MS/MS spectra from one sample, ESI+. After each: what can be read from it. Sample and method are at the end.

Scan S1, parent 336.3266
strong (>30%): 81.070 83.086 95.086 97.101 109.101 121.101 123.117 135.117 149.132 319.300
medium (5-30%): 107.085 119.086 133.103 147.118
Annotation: C22H42NO+; most likely C22H41NO as [M+H]+. No structure assigned. Confidence 0.94. tR 9.4 min.
Peaks: m/z 81.070 C6H9+; m/z 83.086 C6H11+; m/z 95.086 C7H11+; m/z 97.101 C7H13+; m/z 107.085 C8H11+; m/z 109.101 C8H13+; m/z 119.086 C9H11+; m/z 121.101 C9H13+; m/z 123.117 C9H15+; m/z 135.117 C10H15+; m/z 147.118 C11H15+; m/z 149.132 C11H17+; m/z 319.300 C22H39O+ loss of NH3

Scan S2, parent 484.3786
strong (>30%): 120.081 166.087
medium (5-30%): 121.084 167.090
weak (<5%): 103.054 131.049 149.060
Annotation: [M+H]+ of FA 22:2 amide of phenylalanine, C31H49NO3; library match, given at the level the spectrum supports. Class: N-acyl amide. tR 9.4 min.
Peaks: m/z 103.054 C8H7+; m/z 120.081 C8H10N+; m/z 131.049 C9H7O+; m/z 149.060 C9H9O2+; m/z 166.087 C9H12NO2+

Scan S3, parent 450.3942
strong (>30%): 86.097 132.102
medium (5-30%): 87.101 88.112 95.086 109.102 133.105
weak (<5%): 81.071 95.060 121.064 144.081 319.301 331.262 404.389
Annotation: C28H52NO3+; most likely C28H51NO3 as [M+H]+. No structure assigned. Likely class: Carboxylic acids and derivatives. Confidence 0.92. tR 9.5 min.
Peaks: m/z 81.071 C6H9+; m/z 86.097 C5H12N+; m/z 88.112 C5H14N+; m/z 95.086 C7H11+; m/z 109.102 C8H13+; m/z 121.064 C8H9O+; m/z 132.102 C6H14NO2+; m/z 319.301 C22H39O+; m/z 404.389 C27H50NO+ loss of CH2O2

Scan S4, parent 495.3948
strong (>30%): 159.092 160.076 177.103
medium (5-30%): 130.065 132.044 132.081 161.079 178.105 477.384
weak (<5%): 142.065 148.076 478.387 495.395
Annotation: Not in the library, but it fragments like FA 24:1 amide of serotonin offset by -30.0470 = -C2H6. That gives C32H50N2O2 ([M+H]+). tR 9.7 min.
Peaks: m/z 130.065 C9H8N+; m/z 132.044 C8H6NO+; m/z 132.081 C9H10N+; m/z 142.065 C10H8N+; m/z 148.076 C9H10NO+; m/z 159.092 C10H11N2+; m/z 160.076 C10H10NO+; m/z 177.103 C10H13N2O+; m/z 477.384 C32H49N2O+ loss of H2O; m/z 495.395 precursor

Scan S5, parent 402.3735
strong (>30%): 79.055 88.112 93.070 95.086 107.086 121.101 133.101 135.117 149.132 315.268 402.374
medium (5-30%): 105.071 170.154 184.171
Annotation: The ion is C27H48NO+. Confidence 1.00. tR 9.5 min.
Peaks: m/z 79.055 C6H7+; m/z 88.112 C5H14N+; m/z 93.070 C7H9+; m/z 95.086 C7H11+; m/z 105.071 C8H9+; m/z 107.086 C8H11+; m/z 121.101 C9H13+; m/z 133.101 C10H13+; m/z 135.117 C10H15+; m/z 149.132 C11H17+; m/z 170.154 C10H20NO+; m/z 184.171 C11H22NO+; m/z 315.268 C22H35O+ loss of C5H13N; m/z 402.374 precursor

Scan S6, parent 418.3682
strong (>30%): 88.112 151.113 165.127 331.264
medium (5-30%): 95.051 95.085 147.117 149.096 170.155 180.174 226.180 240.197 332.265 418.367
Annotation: The ion is C27H48NO2+. Confidence 0.97. tR 9.7 min.
Peaks: m/z 88.112 C5H14N+; m/z 147.117 C11H15+; m/z 149.096 C10H13O+; m/z 151.113 C10H15O+; m/z 165.127 C11H17O+; m/z 170.155 C10H20NO+; m/z 226.180 C13H24NO2+; m/z 240.197 C14H26NO2+; m/z 331.264 C22H35O2+ loss of C5H13N; m/z 418.367 precursor

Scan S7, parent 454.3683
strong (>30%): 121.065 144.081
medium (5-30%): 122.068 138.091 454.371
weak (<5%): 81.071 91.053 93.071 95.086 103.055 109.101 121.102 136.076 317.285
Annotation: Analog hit: FA 16:3 amide of tyramine | [M+H]+ | delta +84.0939 | +C6H12. So [M+H]+ of C30H47NO2. The link is tentative. tR 9.7 min.
Peaks: m/z 81.071 C6H9+; m/z 93.071 C7H9+; m/z 95.086 C7H11+; m/z 103.055 C8H7+; m/z 109.101 C8H13+; m/z 121.065 C8H9O+; m/z 121.102 C9H13+; m/z 136.076 C8H10NO+; m/z 138.091 C8H12NO+; m/z 317.285 C22H37O+; m/z 454.371 precursor

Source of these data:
Mass spectrometer: maXis
Study design: Crude synthetic mixtures of N-acyl amides, made with fatty acids of different chain lengths and unsaturation, were analysed by LC-MS/MS. The spectra serve as reference standards for reverse metabolomics searches of public datasets. There is no biological comparison.
Run type: standard
Material: synthetic N-acyl amide mixture from C22:2 fatty acid
Method: LC-MS/MS positive mode, maXis Q-ToF
Data set: Synthetic mixtures of acyl amides
Keywords: acyl amides, lipid
Repository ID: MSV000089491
